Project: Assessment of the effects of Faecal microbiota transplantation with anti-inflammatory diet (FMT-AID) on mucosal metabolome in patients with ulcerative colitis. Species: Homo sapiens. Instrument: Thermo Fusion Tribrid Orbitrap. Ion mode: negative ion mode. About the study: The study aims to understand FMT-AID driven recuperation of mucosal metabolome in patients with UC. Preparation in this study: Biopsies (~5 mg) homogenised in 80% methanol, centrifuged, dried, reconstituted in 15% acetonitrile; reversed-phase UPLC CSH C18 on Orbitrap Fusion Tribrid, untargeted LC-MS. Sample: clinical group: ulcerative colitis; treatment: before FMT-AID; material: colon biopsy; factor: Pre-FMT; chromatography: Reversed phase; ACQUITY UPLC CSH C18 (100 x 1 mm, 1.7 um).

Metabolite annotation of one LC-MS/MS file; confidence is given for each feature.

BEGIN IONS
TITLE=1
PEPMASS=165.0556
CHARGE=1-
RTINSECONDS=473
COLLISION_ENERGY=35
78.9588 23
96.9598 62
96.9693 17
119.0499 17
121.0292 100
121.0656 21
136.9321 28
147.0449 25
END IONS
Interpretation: Composition C9H9O3-; not identified further.
Peaks: 119.0499 = C8H7O- loss of CH2O2 | 121.0292 = C7H5O2- loss of C2H4O | 121.0656 = C8H9O- loss of CO2 | 147.0449 = C9H7O2- loss of H2O

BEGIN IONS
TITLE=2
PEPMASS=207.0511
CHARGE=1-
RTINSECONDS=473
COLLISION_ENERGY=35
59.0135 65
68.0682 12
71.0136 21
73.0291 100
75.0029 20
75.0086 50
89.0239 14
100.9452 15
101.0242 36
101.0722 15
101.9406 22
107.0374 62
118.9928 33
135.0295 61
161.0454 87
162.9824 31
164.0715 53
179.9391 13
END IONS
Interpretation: Composition C7H11O7-; not identified further.
Peaks: 59.0135 = C2H3O2- | 71.0136 = C3H3O2- | 73.0291 = C3H5O2- | 75.0086 = C2H3O3- | 89.0239 = C3H5O3- | 101.0242 = C4H5O3- | 135.0295 = C4H7O5- loss of C3H4O2 | 161.0454 = C6H9O5- loss of CH2O2

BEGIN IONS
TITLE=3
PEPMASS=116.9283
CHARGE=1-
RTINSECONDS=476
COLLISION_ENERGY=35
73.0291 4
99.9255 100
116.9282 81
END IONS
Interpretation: Not annotated.
